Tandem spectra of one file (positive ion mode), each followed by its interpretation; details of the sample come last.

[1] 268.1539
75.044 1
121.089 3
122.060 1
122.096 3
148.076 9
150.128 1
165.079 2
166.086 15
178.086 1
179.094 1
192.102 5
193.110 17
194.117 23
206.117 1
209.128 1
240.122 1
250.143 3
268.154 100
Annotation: The ion is C14H22NO4+. Estimated probability 0.97. tR 1.1 min.
Peak assignments: 75.044 C3H7O2+ (loss of C11H15NO2); 121.089 C8H11N+•; 122.060 C7H8NO+ (loss of C7H14O3); 122.096 C8H12N+ (loss of C6H10O4); 148.076 C9H10NO+ (loss of C5H12O3); 150.128 C10H16N+ (loss of C4H6O4); 166.086 C9H12NO2+ (loss of C5H10O2); 178.086 C10H12NO2+ (loss of C4H10O2); 192.102 C11H14NO2+ (loss of C3H8O2); 193.110 C11H15NO2+•; 194.117 C11H16NO2+ (loss of C3H6O2); 206.117 C12H16NO2+ (loss of C2H6O2); 240.122 C12H18NO4+ (loss of C2H4); 250.143 C14H20NO3+ (loss of H2O); 268.154 C14H22NO4+ precursor

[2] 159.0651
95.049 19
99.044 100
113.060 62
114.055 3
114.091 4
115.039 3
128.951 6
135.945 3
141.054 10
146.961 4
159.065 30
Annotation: C7H11O4+; most likely C7H10O4 as [M+H]+. No structure assigned. Estimated probability 0.90. tR 0.9 min.
Peak assignments: 95.049 C6H7O+ (loss of CH2O2 + H2O); 99.044 C5H7O2+ (loss of C2H4O2); 113.060 C6H9O2+ (loss of CH2O2); 141.054 C7H9O3+ (loss of H2O); 159.065 C7H11O4+ precursor

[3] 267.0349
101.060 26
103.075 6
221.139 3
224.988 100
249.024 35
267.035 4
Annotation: Formula only (level 4): ion C8H11O10+; adduct uncertain. tR 1.7 min.
Peak assignments: 101.060 C5H9O2+ (loss of C3H2O8); 224.988 C5H5O10+ (loss of C3H6); 249.024 C8H9O9+ (loss of H2O); 267.035 C8H11O10+ precursor

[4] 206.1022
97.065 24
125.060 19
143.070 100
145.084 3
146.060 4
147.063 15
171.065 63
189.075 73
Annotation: C8H16NO5+; most likely C8H12O5 as [M+NH4]+. No structure assigned. Estimated probability 0.96. tR 0.8 min.
Peak assignments: 97.065 C6H9O+ (loss of C2H7NO4); 125.060 C7H9O2+ (loss of CH7NO3); 143.070 C7H11O3+ (loss of CH5NO2); 171.065 C8H11O4+ (loss of H2O + NH3); 189.075 C8H13O5+ (loss of NH3)

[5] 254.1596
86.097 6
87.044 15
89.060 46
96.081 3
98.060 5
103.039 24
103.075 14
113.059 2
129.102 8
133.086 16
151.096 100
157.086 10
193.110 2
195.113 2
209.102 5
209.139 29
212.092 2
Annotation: C10H24NO6+; most likely C10H20O6 as [M+NH4]+. No structure assigned. Estimated probability 0.93. tR 1.2 min.
Peak assignments: 87.044 C4H7O2+ (loss of C6H17NO4); 89.060 C4H9O2+ (loss of C6H15NO4); 103.039 C4H7O3+ (loss of C6H17NO3); 103.075 C5H11O2+ (loss of C5H13NO4); 133.086 C6H13O3+ (loss of C4H11NO3); 151.096 C6H15O4+ (loss of C4H9NO2); 157.086 C8H13O3+ (loss of C2H11NO3); 209.102 C8H17O6+ (loss of C2H7N)

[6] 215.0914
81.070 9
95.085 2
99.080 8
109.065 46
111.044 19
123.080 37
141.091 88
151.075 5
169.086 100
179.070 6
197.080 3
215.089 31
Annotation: C10H15O5+; most likely C10H14O5 as [M+H]+. No structure assigned. Estimated probability 0.97. tR 0.9 min.
Peak assignments: 81.070 C6H9+ (loss of C4H6O5); 99.080 C6H11O+ (loss of C4H4O4); 109.065 C7H9O+ (loss of C3H6O4); 111.044 C6H7O2+ (loss of C4H8O3); 123.080 C8H11O+ (loss of C2H4O4); 141.091 C8H13O2+ (loss of C2H2O3); 151.075 C9H11O2+ (loss of CH2O2 + H2O); 169.086 C9H13O3+ (loss of CH2O2); 179.070 C10H11O3+ (loss of 2 H2O); 215.089 C10H15O5+ precursor

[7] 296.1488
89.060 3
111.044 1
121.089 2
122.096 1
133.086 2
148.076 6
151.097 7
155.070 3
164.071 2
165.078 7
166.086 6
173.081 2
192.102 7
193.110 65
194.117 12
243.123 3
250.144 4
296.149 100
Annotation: C15H22NO5+; most likely C15H21NO5 as [M+H]+. No structure assigned. Estimated probability 0.86. tR 1.4 min.
Peak assignments: 89.060 C4H9O2+; 148.076 C9H10NO+ (loss of C6H12O4); 151.097 C6H15O4+ (loss of C9H7NO); 155.070 C8H11O3+ (loss of C7H11NO2); 165.078 C9H11NO2+•; 166.086 C9H12NO2+ (loss of C6H10O3); 192.102 C11H14NO2+ (loss of C4H8O3); 193.110 C11H15NO2+•; 194.117 C11H16NO2+ (loss of C4H6O3); 243.123 C12H19O5+ (loss of C3H3N); 250.144 C14H20NO3+ (loss of CH2O2); 296.149 C15H22NO5+ precursor

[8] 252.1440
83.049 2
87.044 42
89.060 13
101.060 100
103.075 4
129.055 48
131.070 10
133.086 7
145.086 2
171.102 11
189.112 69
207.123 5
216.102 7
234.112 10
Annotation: C10H22NO6+; most likely C10H18O6 as [M+NH4]+. No structure assigned. Estimated probability 0.97. tR 1.7 min.
Peak assignments: 87.044 C4H7O2+ (loss of C6H15NO4); 89.060 C4H9O2+ (loss of C6H13NO4); 101.060 C5H9O2+ (loss of C5H13NO4); 129.055 C6H9O3+ (loss of C4H13NO3); 131.070 C6H11O3+ (loss of C4H11NO3); 133.086 C6H13O3+ (loss of C4H9NO3); 171.102 C9H15O3+ (loss of CH7NO3); 189.112 C9H17O4+ (loss of CH5NO2); 207.123 C9H19O5+ (loss of CH3NO)

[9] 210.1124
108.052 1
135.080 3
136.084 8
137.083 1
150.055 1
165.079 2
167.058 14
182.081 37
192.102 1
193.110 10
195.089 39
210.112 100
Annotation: Level 3: related to the [M+H]+ ion of m-Cumenyl methylcarbamate, CNC(=O)Oc1cccc(C(C)C)c1, with +O (+15.9949 Da). 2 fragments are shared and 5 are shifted. Likely C11H15NO3, observed as [M+H]+. Most simply an extra oxygen (hydroxylated or oxidized form), position undetermined. The link is tentative. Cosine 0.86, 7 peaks. tR 1.9 min.
Peak assignments: 150.055 C8H8NO2+ (loss of C3H8O); 167.058 C8H9NO3+•; 182.081 C9H12NO3+ (loss of C2H4); 195.089 C10H13NO3+•; 210.112 C11H16NO3+ precursor

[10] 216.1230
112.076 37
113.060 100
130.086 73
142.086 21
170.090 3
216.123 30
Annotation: The ion is C10H18NO4+. Likely class: Carboxylic acids and derivatives. Estimated probability 1.00. tR 0.7 min.
Peak assignments: 112.076 C6H10NO+ (loss of C4H8O3); 113.060 C6H9O2+ (loss of C4H9NO2); 130.086 C6H12NO2+ (loss of C4H6O2); 142.086 C7H12NO2+ (loss of C3H6O2); 216.123 C10H18NO4+ precursor

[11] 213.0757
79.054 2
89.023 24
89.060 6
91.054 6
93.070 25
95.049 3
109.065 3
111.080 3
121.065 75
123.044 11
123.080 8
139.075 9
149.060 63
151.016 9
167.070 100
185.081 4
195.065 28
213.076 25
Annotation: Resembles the [M+H]+ spectrum of Hydroxyphenyllactic acid (O=C(O)C(O)Cc1ccc(O)cc1, m/z 183.0652); the precursor differs by +CH2O. (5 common, 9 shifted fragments) That gives C10H12O5 ([M+H]+). Treat the relationship as a lead only. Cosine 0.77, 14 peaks. tR 1.8 min.
Peak assignments: 79.054 C6H7+ (loss of C4H6O5); 91.054 C7H7+ (loss of C3H6O5); 93.070 C7H9+ (loss of C3H4O5); 95.049 C6H7O+ (loss of C4H6O4); 109.065 C7H9O+ (loss of C3H4O4); 111.080 C7H11O+ (loss of C3H2O4); 121.065 C8H9O+ (loss of C2H4O4); 123.044 C7H7O2+ (loss of C3H6O3); 123.080 C8H11O+ (loss of C2H2O4); 139.075 C8H11O2+ (loss of C2H2O3); 149.060 C9H9O2+ (loss of CH2O2 + H2O); 167.070 C9H11O3+ (loss of CH2O2); 195.065 C10H11O4+ (loss of H2O); 213.076 C10H13O5+ precursor

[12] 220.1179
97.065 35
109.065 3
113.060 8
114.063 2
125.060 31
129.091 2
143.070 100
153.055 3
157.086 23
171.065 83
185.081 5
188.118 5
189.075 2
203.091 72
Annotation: C9H18NO5+; most likely C9H14O5 as [M+NH4]+. No structure assigned. Estimated probability 0.99. tR 1.7 min.
Peak assignments: 97.065 C6H9O+ (loss of C3H9NO4); 113.060 C6H9O2+ (loss of C3H9NO3); 125.060 C7H9O2+ (loss of C2H9NO3); 143.070 C7H11O3+ (loss of C2H7NO2); 157.086 C8H13O3+ (loss of CH5NO2); 171.065 C8H11O4+ (loss of CH7NO); 185.081 C9H13O4+ (loss of H2O + NH3); 203.091 C9H15O5+ (loss of NH3)

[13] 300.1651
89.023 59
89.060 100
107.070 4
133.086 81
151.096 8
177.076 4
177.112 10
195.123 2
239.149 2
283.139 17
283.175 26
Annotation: The ion is C11H26NO8+. Another ion of the same compound would help confirm this. Estimated probability 0.96. tR 1.4 min.
Peak assignments: 89.023 C3H5O3+; 89.060 C4H9O2+; 133.086 C6H13O3+ (loss of C5H13NO5); 151.096 C6H15O4+ (loss of C5H11NO4); 177.112 C8H17O4+ (loss of C3H9NO4); 283.139 C11H23O8+ (loss of NH3)

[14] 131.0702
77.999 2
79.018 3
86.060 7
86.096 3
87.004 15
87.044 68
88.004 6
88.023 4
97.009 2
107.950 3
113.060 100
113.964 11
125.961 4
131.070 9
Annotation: C6H11O3+; most likely C6H10O3 as [M+H]+. No structure assigned. Estimated probability 0.96. tR 1.5 min.
Peak assignments: 87.044 C4H7O2+ (loss of C2H4O); 113.060 C6H9O2+ (loss of H2O); 131.070 C6H11O3+ precursor
Candidates for C6H10O3 [M+H]+, with the chance of each: (Hydroxyethyl)methacrylate, C=C(C)C(=O)OCCO, p=0.44; other, p=0.56

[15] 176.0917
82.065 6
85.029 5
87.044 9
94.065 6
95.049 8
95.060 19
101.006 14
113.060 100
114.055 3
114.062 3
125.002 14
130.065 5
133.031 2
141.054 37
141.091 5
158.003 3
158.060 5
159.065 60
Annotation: The ion is C7H14NO4+. Estimated probability 1.00. tR 1.1 min.
Peak assignments: 85.029 C4H5O2+ (loss of C3H9NO2); 87.044 C4H7O2+ (loss of C3H7NO2); 95.049 C6H7O+ (loss of CH7NO3); 113.060 C6H9O2+ (loss of CH5NO2); 141.054 C7H9O3+ (loss of H2O + NH3); 159.065 C7H11O4+ (loss of NH3)

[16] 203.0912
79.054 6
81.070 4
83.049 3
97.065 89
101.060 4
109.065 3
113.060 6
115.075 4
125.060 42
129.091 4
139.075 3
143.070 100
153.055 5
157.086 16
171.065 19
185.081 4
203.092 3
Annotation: The ion is C9H15O5+. Estimated probability 1.00. tR 1.7 min.
Peak assignments: 79.054 C6H7+ (loss of C3H8O5); 97.065 C6H9O+ (loss of C3H6O4); 101.060 C5H9O2+ (loss of C4H6O3); 113.060 C6H9O2+ (loss of C3H6O3); 125.060 C7H9O2+ (loss of C2H6O3); 143.070 C7H11O3+ (loss of C2H4O2); 153.055 C8H9O3+ (loss of CH6O2); 157.086 C8H13O3+ (loss of CH2O2); 171.065 C8H11O4+ (loss of CH4O); 203.092 C9H15O5+ precursor

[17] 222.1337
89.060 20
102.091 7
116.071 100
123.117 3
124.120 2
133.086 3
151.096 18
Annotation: C9H20NO5+; most likely C9H19NO5 as [M+H]+. No structure assigned. Likely class: Carboxylic acids and derivatives. Estimated probability 0.94. tR 1.5 min.
Peak assignments: 89.060 C4H9O2+ (loss of C5H11NO3); 102.091 C5H12NO+ (loss of C4H8O4); 116.071 C5H10NO2+ (loss of C4H10O3); 151.096 C6H15O4+ (loss of C3H5NO)
Candidates for C9H19NO5 [M+H]+, with the chance of each: 2-[2-(2-hydroxyethoxy)ethoxy]ethyl (2S)-2-aminopropanoate, CC(N)C(=O)OCCOCCOCCO, p=0.26; 2-[2-(2-hydroxyethoxy)ethoxy]ethyl N-ethylcarbamate, CCNC(=O)OCCOCCOCCO, p=0.07; other, p=0.67

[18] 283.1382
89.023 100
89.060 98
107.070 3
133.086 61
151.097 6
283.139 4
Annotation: The ion is C11H23O8+. Likely class: Carboxylic acids and derivatives. Estimated probability 0.98. tR 1.3 min.
Peak assignments: 89.023 C3H5O3+ (loss of C8H18O5); 89.060 C4H9O2+ (loss of C7H14O6); 133.086 C6H13O3+ (loss of C5H10O5); 151.097 C6H15O4+ (loss of C5H8O4); 283.139 C11H23O8+ precursor

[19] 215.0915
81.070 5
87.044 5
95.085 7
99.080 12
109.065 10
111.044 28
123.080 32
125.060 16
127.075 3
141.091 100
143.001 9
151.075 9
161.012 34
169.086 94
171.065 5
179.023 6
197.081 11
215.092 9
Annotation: The ion is C10H15O5+. Estimated probability 0.99. tR 1.5 min.
Peak assignments: 81.070 C6H9+ (loss of C4H6O5); 87.044 C4H7O2+ (loss of C6H8O3); 95.085 C7H11+ (loss of C3H4O5); 99.080 C6H11O+ (loss of C4H4O4); 109.065 C7H9O+ (loss of C3H6O4); 111.044 C6H7O2+ (loss of C4H8O3); 123.080 C8H11O+ (loss of C2H4O4); 125.060 C7H9O2+ (loss of C3H6O3); 141.091 C8H13O2+ (loss of C2H2O3); 151.075 C9H11O2+ (loss of CH2O2 + H2O); 169.086 C9H13O3+ (loss of CH2O2); 171.065 C8H11O4+ (loss of C2H4O); 197.081 C10H13O4+ (loss of H2O); 215.092 C10H15O5+ precursor

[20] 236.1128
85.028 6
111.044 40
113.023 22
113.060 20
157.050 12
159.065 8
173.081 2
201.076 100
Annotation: C9H18NO6+; most likely C9H14O6 as [M+NH4]+. No structure assigned. Estimated probability 0.99. tR 0.8 min.
Peak assignments: 85.028 C4H5O2+ (loss of C5H13NO4); 111.044 C6H7O2+ (loss of C3H11NO4); 113.023 C5H5O3+ (loss of C4H13NO3); 113.060 C6H9O2+ (loss of C3H9NO4); 157.050 C7H9O4+ (loss of C2H9NO2); 159.065 C7H11O4+ (loss of C2H7NO2); 201.076 C9H13O5+ (loss of H2O + NH3)
Candidates for C9H14O6 [M+NH4]+, with the chance of each: bis(2-hydroxyethyl) 2-methylidenebutanedioate, C=C(CC(=O)OCCO)C(=O)OCCO, p=0.21; 3-[2-(2-hydroxyethoxy)ethoxycarbonyl]but-3-enoic acid, C=C(CC(=O)O)C(=O)OCCOCCO, p=0.08; other, p=0.71

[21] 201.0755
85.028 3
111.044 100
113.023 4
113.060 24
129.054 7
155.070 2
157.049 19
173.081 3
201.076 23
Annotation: The ion is C9H13O5+. Estimated probability 1.00. tR 0.9 min.
Peak assignments: 111.044 C6H7O2+ (loss of C3H6O3); 113.060 C6H9O2+ (loss of C3H4O3); 129.054 C6H9O3+ (loss of C3H4O2); 157.049 C7H9O4+ (loss of C2H4O); 201.076 C9H13O5+ precursor

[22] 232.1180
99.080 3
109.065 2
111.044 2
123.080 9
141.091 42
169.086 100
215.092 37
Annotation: C10H18NO5+; most likely C10H14O5 as [M+NH4]+. No structure assigned. Estimated probability 0.98. tR 1.5 min.
Peak assignments: 123.080 C8H11O+ (loss of C2H7NO4); 141.091 C8H13O2+ (loss of C2H5NO3); 169.086 C9H13O3+ (loss of CH5NO2); 215.092 C10H15O5+ (loss of NH3)

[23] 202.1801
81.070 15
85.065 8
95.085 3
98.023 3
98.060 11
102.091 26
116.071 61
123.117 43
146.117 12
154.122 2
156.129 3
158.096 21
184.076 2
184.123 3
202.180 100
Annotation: The ion is C11H24NO2+. Estimated probability 0.99. tR 1.5 min.
Peak assignments: 81.070 C6H9+ (loss of C5H15NO2); 85.065 C5H9O+ (loss of C6H15NO); 95.085 C7H11+ (loss of C4H13NO2); 98.060 C5H8NO+ (loss of C6H16O); 102.091 C5H12NO+ (loss of C6H12O); 116.071 C5H10NO2+ (loss of C6H14); 123.117 C9H15+ (loss of C2H9NO2); 146.117 C7H16NO2+ (loss of C4H8); 202.180 C11H24NO2+ precursor
Candidates for C11H23NO2 [M+H]+, with the chance of each: 4-Hydroxy-1-(2-hydroxyethyl)-2,2,6,6-tetramethylpiperidine, CC1(C)CC(O)CC(C)(C)N1CCO, p=0.44; 1-ethoxy-2,2,6,6-tetramethylpiperidin-4-ol, CCON1C(C)(C)CC(O)CC1(C)C, p=0.06; 1-(methoxymethyl)-2,2,6,6-tetramethylpiperidin-4-ol, COCN1C(C)(C)CC(O)CC1(C)C, p=0.04; other, p=0.46

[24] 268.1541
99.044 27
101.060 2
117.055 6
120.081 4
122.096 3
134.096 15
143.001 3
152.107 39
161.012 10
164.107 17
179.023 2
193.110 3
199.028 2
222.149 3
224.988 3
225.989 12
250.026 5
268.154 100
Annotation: The ion is C14H22NO4+. Estimated probability 0.94. tR 1.7 min.
Peak assignments: 99.044 C5H7O2+ (loss of C9H15NO2); 101.060 C5H9O2+ (loss of C9H13NO2); 117.055 C5H9O3+ (loss of C9H13NO); 120.081 C8H10N+ (loss of C6H12O4); 122.096 C8H12N+ (loss of C6H10O4); 134.096 C9H12N+ (loss of C5H10O4); 152.107 C9H14NO+ (loss of C5H8O3); 164.107 C10H14NO+ (loss of C4H8O3); 222.149 C13H20NO2+ (loss of CH2O2); 268.154 C14H22NO4+ precursor

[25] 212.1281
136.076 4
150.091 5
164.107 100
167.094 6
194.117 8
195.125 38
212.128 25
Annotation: C11H18NO3+; most likely C11H17NO3 as [M+H]+. No structure assigned. Estimated probability 0.94. tR 0.7 min.
Peak assignments: 136.076 C8H10NO+ (loss of C3H8O2); 150.091 C9H12NO+ (loss of C2H6O2); 164.107 C10H14NO+ (loss of CH4O2); 194.117 C11H16NO2+ (loss of H2O); 195.125 C11H17NO2+•; 212.128 C11H18NO3+ precursor
Candidates for C11H17NO3 [M+H]+, with the chance of each: N,N-bis(2-hydroxyethyl)-4-methylbenzeneamine oxide, Cc1ccc([N+]([O-])(CCO)CCO)cc1, p=0.23; 5-[bis(2-hydroxyethyl)amino]-2-methylphenol, Cc1ccc(N(CCO)CCO)cc1O, p=0.05; 2-[N-(2-hydroxyethyl)-3-methoxyanilino]ethanol, COc1cccc(N(CCO)CCO)c1, p=0.03; other, p=0.69

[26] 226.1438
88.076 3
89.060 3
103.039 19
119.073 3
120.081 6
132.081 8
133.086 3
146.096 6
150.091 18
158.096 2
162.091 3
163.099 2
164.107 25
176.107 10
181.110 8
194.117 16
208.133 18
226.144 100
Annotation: C12H20NO3+; most likely C12H19NO3 as [M+H]+. No structure assigned. Estimated probability 1.00. tR 1.5 min.
Peak assignments: 88.076 C4H10NO+ (loss of C8H10O2); 103.039 C4H7O3+ (loss of C8H13N); 119.073 C8H9N+•; 120.081 C8H10N+ (loss of C4H10O3); 132.081 C9H10N+ (loss of C3H10O3); 146.096 C10H12N+ (loss of C2H8O3); 150.091 C9H12NO+ (loss of C3H8O2); 158.096 C11H12N+ (loss of CH8O3); 162.091 C10H12NO+ (loss of C2H8O2); 164.107 C10H14NO+ (loss of C2H6O2); 176.107 C11H14NO+ (loss of CH6O2); 181.110 C10H15NO2+•; 194.117 C11H16NO2+ (loss of CH4O); 208.133 C12H18NO2+ (loss of H2O); 226.144 C12H20NO3+ precursor

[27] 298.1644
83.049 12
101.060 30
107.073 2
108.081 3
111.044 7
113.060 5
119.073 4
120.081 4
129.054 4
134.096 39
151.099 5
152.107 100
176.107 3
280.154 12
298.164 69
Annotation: C15H24NO5+; most likely C15H23NO5 as [M+H]+. No structure assigned. Estimated probability 0.83. tR 1.9 min.
Peak assignments: 83.049 C5H7O+; 101.060 C5H9O2+ (loss of C10H15NO3); 111.044 C6H7O2+ (loss of C9H17NO3); 113.060 C6H9O2+ (loss of C9H15NO3); 129.054 C6H9O3+ (loss of C9H15NO2); 134.096 C9H12N+ (loss of C6H12O5); 152.107 C9H14NO+ (loss of C6H10O4); 280.154 C15H22NO4+ (loss of H2O); 298.164 C15H24NO5+ precursor

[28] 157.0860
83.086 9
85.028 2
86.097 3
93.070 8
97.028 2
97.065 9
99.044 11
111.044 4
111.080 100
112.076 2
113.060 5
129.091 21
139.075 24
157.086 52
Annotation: The ion is C8H13O3+. Estimated probability 1.00. tR 1.0 min.
Peak assignments: 83.086 C6H11+ (loss of C2H2O3); 93.070 C7H9+ (loss of CH2O2 + H2O); 97.065 C6H9O+ (loss of C2H4O2); 99.044 C5H7O2+ (loss of C3H6O); 111.044 C6H7O2+ (loss of C2H6O); 111.080 C7H11O+ (loss of CH2O2); 113.060 C6H9O2+ (loss of C2H4O); 129.091 C7H13O2+ (loss of CO); 139.075 C8H11O2+ (loss of H2O); 157.086 C8H13O3+ precursor

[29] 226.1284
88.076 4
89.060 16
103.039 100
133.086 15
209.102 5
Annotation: The ion is C8H20NO6+. Estimated probability 1.00. tR 1.4 min.
Peak assignments: 89.060 C4H9O2+ (loss of C4H11NO4); 103.039 C4H7O3+ (loss of C4H13NO3); 133.086 C6H13O3+ (loss of C2H7NO3); 209.102 C8H17O6+ (loss of NH3)

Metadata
Organism: Homo sapiens
Instrument: Q Exactive
Material: tooth powder
Extract: methanol-water (1:1)
Method: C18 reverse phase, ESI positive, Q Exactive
Clinical group: no disease reported
Dataset: phase2 1000 teeth
